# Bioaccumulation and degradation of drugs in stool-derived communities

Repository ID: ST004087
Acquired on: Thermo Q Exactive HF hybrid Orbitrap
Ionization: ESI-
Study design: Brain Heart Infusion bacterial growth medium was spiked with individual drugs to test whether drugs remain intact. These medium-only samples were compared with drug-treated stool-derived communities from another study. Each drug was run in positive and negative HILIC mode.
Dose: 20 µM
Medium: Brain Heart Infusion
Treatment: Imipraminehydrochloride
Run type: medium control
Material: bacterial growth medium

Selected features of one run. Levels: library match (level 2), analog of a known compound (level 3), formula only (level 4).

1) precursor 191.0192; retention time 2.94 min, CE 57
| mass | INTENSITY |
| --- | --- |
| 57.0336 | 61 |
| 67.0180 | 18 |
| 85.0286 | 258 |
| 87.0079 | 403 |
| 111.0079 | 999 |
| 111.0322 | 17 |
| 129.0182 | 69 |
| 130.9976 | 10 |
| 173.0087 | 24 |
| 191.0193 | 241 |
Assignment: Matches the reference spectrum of Citric acid. Formula C6H8O7, ion [M-H]-, structure O=C(O)CC(O)(CC(=O)O)C(=O)O. Isomers are not excluded.
Annotated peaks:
- 191.0193 C6H7O7- precursor
- 173.0087 C6H5O6- (H2O lost)
- 130.9976 C4H3O5- (C2H4O2 lost)
- 129.0182 C5H5O4- (CH2O3 lost)
- 111.0079 C5H3O3- (CH4O4 lost)
- 87.0079 C3H3O3-
- 85.0286 C4H5O2-
- 57.0336 C3H5O-

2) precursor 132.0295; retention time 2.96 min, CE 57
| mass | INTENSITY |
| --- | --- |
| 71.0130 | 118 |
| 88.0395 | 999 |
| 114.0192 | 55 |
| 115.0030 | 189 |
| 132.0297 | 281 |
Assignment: The ion is C4H6NO4-. May be an in-source fragment. (p = 0.92).
Annotated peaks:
- 132.0297 C4H6NO4- precursor
- 115.0030 C4H3O4- (NH3 lost)
- 114.0192 C4H4NO3- (H2O lost)
- 88.0395 C3H6NO2- (CO2 lost)
- 71.0130 C3H3O2- (CH3NO2 lost)

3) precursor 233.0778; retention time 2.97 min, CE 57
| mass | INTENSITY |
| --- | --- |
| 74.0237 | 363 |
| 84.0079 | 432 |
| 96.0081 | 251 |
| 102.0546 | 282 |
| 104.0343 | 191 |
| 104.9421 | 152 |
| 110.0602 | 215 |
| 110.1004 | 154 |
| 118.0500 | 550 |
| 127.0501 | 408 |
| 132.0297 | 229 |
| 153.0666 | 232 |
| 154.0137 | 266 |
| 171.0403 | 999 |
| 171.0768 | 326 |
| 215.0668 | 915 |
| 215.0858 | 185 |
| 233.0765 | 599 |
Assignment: Likely formula C8H14N2O6 ([M-H]-, ion C8H13N2O6-). (p = 0.98).
Annotated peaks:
- 233.0765 C8H13N2O6- precursor
- 215.0668 C8H11N2O5- (H2O lost)
- 171.0768 C7H11N2O3- (CH2O3 lost)
- 171.0403 C6H7N2O4- (C2H6O2 lost)
- 154.0137 C6H4NO4- (C2H9NO2 lost)
- 153.0666 C7H9N2O2- (CH4O4 lost)
- 132.0297 C4H6NO4-
- 127.0501 C5H7N2O2-
- 118.0500 C4H8NO3-
- 110.0602 C6H8NO-
- 104.0343 C3H6NO3-
- 102.0546 C4H8NO2-
- 96.0081 C4H2NO2-
- 84.0079 C3H2NO2-
- 74.0237 C2H4NO2-
Candidates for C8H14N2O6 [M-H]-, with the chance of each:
- aspartylthreonine, CC(O)C(NC(=O)C(N)CC(=O)O)C(=O)O: 35%
- H-glu-ser-oh, NC(CCC(=O)O)C(=O)NC(CO)C(=O)O: 4%
- beta-aspartyl-threonine, CC(O)C(NC(=O)CC(N)C(=O)O)C(=O)O: 3%
- not listed: 58%

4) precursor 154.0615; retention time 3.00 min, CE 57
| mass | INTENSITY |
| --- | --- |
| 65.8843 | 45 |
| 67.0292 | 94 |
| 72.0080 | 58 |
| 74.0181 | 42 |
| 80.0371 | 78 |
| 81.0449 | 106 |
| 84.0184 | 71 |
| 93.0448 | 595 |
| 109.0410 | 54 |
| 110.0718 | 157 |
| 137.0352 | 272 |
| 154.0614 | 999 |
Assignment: Putatively histidine (C6H9N3O2, [M-H]-): NC(Cc1cnc[nH]1)C(=O)O.
Annotated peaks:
- 154.0614 C6H8N3O2- precursor
- 137.0352 C6H5N2O2- (NH3 lost)
- 110.0718 C5H8N3- (CO2 lost)
- 109.0410 C5H5N2O- (CH3NO lost)
- 93.0448 C5H5N2- (CH3NO2 lost)
- 81.0449 C4H5N2- (C2H3NO2 lost)
- 72.0080 C2H2NO2- (C4H6N2 lost)
- 67.0292 C3H3N2- (C3H5NO2 lost)

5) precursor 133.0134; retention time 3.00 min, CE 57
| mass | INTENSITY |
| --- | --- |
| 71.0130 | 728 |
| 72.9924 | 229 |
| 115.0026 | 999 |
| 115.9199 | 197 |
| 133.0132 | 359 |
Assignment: The ion is C4H5O5-. (p = 1.00).
Annotated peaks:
- 133.0132 C4H5O5- precursor
- 115.0026 C4H3O4- (H2O lost)
- 72.9924 C2HO3- (C2H4O2 lost)
- 71.0130 C3H3O2- (CH2O3 lost)

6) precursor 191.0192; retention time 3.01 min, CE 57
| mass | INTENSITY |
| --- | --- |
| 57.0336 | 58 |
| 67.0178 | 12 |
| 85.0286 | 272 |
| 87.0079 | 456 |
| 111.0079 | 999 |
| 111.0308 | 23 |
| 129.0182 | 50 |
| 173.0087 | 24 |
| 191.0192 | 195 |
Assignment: Level 2: Citric acid | C6H8O7 | [M-H]- | O=C(O)CC(O)(CC(=O)O)C(=O)O.
Annotated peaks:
- 191.0192 C6H7O7- precursor
- 173.0087 C6H5O6- (H2O lost)
- 129.0182 C5H5O4- (CH2O3 lost)
- 111.0079 C5H3O3- (CH4O4 lost)
- 87.0079 C3H3O3-
- 85.0286 C4H5O2-
- 57.0336 C3H5O-

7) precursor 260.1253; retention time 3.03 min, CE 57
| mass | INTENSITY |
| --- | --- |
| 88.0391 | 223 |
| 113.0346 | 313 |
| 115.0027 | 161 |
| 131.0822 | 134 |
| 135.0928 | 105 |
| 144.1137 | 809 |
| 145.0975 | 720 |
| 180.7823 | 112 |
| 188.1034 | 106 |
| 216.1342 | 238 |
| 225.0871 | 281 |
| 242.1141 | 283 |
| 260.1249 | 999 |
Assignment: Likely formula C10H19N3O5 ([M-H]-, ion C10H18N3O5-). (p = 0.97).
Annotated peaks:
- 260.1249 C10H18N3O5- precursor
- 242.1141 C10H16N3O4- (H2O lost)
- 225.0871 C10H13N2O4- (H2O + NH3 lost)
- 216.1342 C9H18N3O3- (CO2 lost)
- 188.1034 C7H14N3O3- (C3H4O2 lost)
- 145.0975 C6H13N2O2-
- 144.1137 C6H14N3O-
- 135.0928 C8H11N2-
- 131.0822 C5H11N2O2-
- 115.0027 C4H3O4-
- 113.0346 C4H5N2O2-
- 88.0391 C3H6NO2-
Candidates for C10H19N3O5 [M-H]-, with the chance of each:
- Alpha-Aspartyl-lysine, NCCCCC(NC(=O)C(N)CC(=O)O)C(=O)O: 30%
- H-Lys-Asp-OH, NCCCCC(N)C(=O)NC(CC(=O)O)C(=O)O: 6%
- NC(CCCCNC(=O)C(N)CC(=O)O)C(=O)O: 5%
- not listed: 59%

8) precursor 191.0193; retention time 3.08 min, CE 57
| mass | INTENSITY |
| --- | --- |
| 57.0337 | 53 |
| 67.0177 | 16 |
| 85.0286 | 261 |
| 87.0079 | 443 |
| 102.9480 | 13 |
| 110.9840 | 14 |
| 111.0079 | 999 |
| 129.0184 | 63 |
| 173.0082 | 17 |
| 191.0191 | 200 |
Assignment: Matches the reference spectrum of Citric acid. Formula C6H8O7, ion [M-H]-, structure O=C(O)CC(O)(CC(=O)O)C(=O)O.
Annotated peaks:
- 191.0191 C6H7O7- precursor
- 173.0082 C6H5O6- (H2O lost)
- 129.0184 C5H5O4- (CH2O3 lost)
- 111.0079 C5H3O3- (CH4O4 lost)
- 87.0079 C3H3O3-
- 85.0286 C4H5O2-
- 57.0337 C3H5O-

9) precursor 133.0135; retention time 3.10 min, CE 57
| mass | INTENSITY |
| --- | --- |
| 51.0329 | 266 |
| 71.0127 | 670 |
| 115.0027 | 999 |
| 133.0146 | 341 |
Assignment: The ion is C4H5O5-. (p = 1.00).
Annotated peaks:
- 133.0146 C4H5O5- precursor
- 115.0027 C4H3O4- (H2O lost)
- 71.0127 C3H3O2- (CH2O3 lost)

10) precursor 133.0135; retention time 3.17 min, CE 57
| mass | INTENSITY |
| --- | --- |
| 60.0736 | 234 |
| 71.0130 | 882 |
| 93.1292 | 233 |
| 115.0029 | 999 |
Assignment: The ion is C4H5O5-. (p = 0.92).
Annotated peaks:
- 115.0029 C4H3O4- (H2O lost)
- 71.0130 C3H3O2- (CH2O3 lost)

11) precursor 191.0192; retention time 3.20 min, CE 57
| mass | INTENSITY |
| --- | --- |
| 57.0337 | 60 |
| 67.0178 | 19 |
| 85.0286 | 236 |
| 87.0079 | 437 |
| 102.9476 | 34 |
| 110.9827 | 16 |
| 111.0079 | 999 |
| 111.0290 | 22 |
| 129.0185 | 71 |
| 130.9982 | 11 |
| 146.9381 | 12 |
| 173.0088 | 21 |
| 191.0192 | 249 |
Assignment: Citric acid, C6H8O7, [M-H]-, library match (level 2). SMILES O=C(O)CC(O)(CC(=O)O)C(=O)O.
Annotated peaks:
- 191.0192 C6H7O7- precursor
- 173.0088 C6H5O6- (H2O lost)
- 130.9982 C4H3O5- (C2H4O2 lost)
- 129.0185 C5H5O4- (CH2O3 lost)
- 111.0079 C5H3O3- (CH4O4 lost)
- 87.0079 C3H3O3-
- 85.0286 C4H5O2-
- 57.0337 C3H5O-

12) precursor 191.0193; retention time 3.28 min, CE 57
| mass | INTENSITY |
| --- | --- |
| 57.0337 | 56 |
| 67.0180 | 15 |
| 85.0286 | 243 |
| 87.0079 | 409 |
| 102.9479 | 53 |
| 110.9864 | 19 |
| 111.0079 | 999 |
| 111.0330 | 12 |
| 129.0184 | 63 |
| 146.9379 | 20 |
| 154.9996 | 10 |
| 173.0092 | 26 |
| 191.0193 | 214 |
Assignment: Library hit: Citric acid; C6H8O7; [M-H]-; O=C(O)CC(O)(CC(=O)O)C(=O)O.
Annotated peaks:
- 191.0193 C6H7O7- precursor
- 173.0092 C6H5O6- (H2O lost)
- 129.0184 C5H5O4- (CH2O3 lost)
- 111.0079 C5H3O3- (CH4O4 lost)
- 87.0079 C3H3O3-
- 85.0286 C4H5O2-
- 57.0337 C3H5O-
